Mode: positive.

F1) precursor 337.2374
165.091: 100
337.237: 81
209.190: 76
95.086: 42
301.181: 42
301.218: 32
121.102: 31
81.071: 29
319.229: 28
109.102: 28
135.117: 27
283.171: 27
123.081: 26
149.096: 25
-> The ion is C20H33O4+. Estimated probability 1.00. Elutes at 15.1 min.
Annotated peaks: 81.071 C6H9+ | 95.086 C7H11+ | 109.102 C8H13+ | 121.102 C9H13+ | 123.081 C8H11O+ | 135.117 C10H15+ | 149.096 C10H13O+ | 165.091 C10H13O2+ | 209.190 C14H25O+ | 301.218 C20H29O2+ | 319.229 C20H31O3+ | 337.237 C20H33O4+ precursor

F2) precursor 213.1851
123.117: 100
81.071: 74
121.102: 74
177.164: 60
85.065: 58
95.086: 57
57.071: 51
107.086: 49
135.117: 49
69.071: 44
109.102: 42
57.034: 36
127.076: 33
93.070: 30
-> C13H25O2+; most likely C13H24O2 as [M+H]+. No structure assigned. Estimated probability 0.95. Elutes at 15.1 min.
Annotated peaks: 57.034 C3H5O+ | 57.071 C4H9+ | 69.071 C5H9+ | 81.071 C6H9+ | 85.065 C5H9O+ | 93.070 C7H9+ | 95.086 C7H11+ | 107.086 C8H11+ | 109.102 C8H13+ | 123.117 C9H15+ | 127.076 C7H11O2+ | 135.117 C10H15+ | 177.164 C13H21+

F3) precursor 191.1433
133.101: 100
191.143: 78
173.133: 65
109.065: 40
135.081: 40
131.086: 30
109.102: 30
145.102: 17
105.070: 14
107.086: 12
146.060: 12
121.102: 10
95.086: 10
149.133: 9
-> The ion is C13H19O+. Estimated probability 1.00. Elutes at 15.1 min.
Annotated peaks: 95.086 C7H11+ | 105.070 C8H9+ | 107.086 C8H11+ | 109.065 C7H9O+ | 109.102 C8H13+ | 121.102 C9H13+ | 131.086 C10H11+ | 133.101 C10H13+ | 135.081 C9H11O+ | 145.102 C11H13+ | 149.133 C11H17+ | 173.133 C13H17+ | 191.143 C13H19O+ precursor

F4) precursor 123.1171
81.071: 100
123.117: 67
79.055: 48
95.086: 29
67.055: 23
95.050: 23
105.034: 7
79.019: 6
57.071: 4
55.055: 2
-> The ion is C9H15+. Estimated probability 1.00. Elutes at 15.1 min.
Annotated peaks: 67.055 C5H7+ | 79.055 C6H7+ | 81.071 C6H9+ | 95.086 C7H11+ | 123.117 C9H15+ precursor

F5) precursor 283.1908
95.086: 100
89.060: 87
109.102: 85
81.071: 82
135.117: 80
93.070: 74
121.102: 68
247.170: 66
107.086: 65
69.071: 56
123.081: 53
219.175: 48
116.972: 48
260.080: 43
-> C16H27O4+; most likely C16H26O4 as [M+H]+. No structure assigned. Estimated probability 0.80. Elutes at 15.1 min.
Annotated peaks: 69.071 C5H9+ | 81.071 C6H9+ | 93.070 C7H9+ | 95.086 C7H11+ | 107.086 C8H11+ | 109.102 C8H13+ | 121.102 C9H13+ | 123.081 C8H11O+ | 135.117 C10H15+ | 219.175 C15H23O+ | 247.170 C16H23O2+

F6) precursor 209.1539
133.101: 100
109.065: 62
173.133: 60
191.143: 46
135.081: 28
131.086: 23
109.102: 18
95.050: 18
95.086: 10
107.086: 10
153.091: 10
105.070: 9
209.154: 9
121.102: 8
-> The ion is C13H21O2+. Estimated probability 1.00. Elutes at 15.1 min.
Annotated peaks: 95.050 C6H7O+ | 95.086 C7H11+ | 105.070 C8H9+ | 107.086 C8H11+ | 109.065 C7H9O+ | 109.102 C8H13+ | 121.102 C9H13+ | 131.086 C10H11+ | 133.101 C10H13+ | 135.081 C9H11O+ | 153.091 C9H13O2+ | 173.133 C13H17+ | 191.143 C13H19O+ | 209.154 C13H21O2+ precursor

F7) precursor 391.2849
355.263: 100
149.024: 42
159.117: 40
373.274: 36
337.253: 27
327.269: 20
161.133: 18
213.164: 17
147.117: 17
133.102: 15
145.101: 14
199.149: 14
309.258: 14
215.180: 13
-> C24H39O4+; most likely C24H38O4 as [M+H]+. No structure assigned. Likely class: Steroids and steroid derivatives. Estimated probability 0.79. Elutes at 15.1 min.
Annotated peaks: 133.102 C10H13+ | 145.101 C11H13+ | 147.117 C11H15+ | 149.024 C8H5O3+ | 159.117 C12H15+ | 161.133 C12H17+ | 199.149 C15H19+ | 213.164 C16H21+ | 215.180 C16H23+ | 309.258 C23H33+ | 327.269 C23H35O+ | 337.253 C24H33O+ | 355.263 C24H35O2+ | 373.274 C24H37O3+
Candidates for C24H38O4 [M+H]+, with the chance of each: CC(CCC(=O)O)C1CCC2C3CC(=O)C4CC(O)CCC4(C)C3CCC12C: 0.09 | 3beta,7beta-Dihydroxychol-5-en-24-oic Acid, CC(CCC(=O)O)C1CCC2C3C(O)C=C4CC(O)CCC4(C)C3CCC12C: 0.05 | not listed: 0.86

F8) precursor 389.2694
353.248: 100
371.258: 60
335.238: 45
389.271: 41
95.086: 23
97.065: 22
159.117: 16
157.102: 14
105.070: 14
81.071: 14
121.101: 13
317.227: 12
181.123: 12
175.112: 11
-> The ion is C24H37O4+. Likely class: Steroids and steroid derivatives. Estimated probability 0.99. Elutes at 15.1 min.
Annotated peaks: 81.071 C6H9+ | 95.086 C7H11+ | 97.065 C6H9O+ | 105.070 C8H9+ | 121.101 C9H13+ | 157.102 C12H13+ | 159.117 C12H15+ | 175.112 C12H15O+ | 181.123 C11H17O2+ | 317.227 C24H29+ | 335.238 C24H31O+ | 353.248 C24H33O2+ | 371.258 C24H35O3+ | 389.271 C24H37O4+ precursor
Candidates for C24H36O4 [M+H]+, with the chance of each: 7alpha-hydroxy-3-oxochol-4-en-24-oate, CC(CCC(=O)O)C1CCC2C3C(O)CC4=CC(=O)CCC4(C)C3CCC12C: 0.25 | 3,6-Diketocholanic acid, CC(CCC(=O)O)C1CCC2C3CC(=O)C4CC(=O)CCC4(C)C3CCC12C: 0.16 | CC12CCC3C(C(=O)CC4(C)CC(=O)CCC34C)C1CCC2CCCC(=O)O: 0.03 | not listed: 0.56

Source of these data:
Source given for the study: C57BL/6
Acquired on: Q-Exactive
Study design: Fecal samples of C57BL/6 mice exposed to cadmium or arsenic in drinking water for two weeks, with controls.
Preparation in this study: Fecal samples; nanoLC (EASY nLC-1000) with C18 pre-column and 15 cm self-packed column, 0.1% formic acid/80% acetonitrile gradient; Q-Exactive, data-dependent Top 10, HCD NCE 30.
Sample metadata: method: nanoLC Q-Exactive positive DDA
Data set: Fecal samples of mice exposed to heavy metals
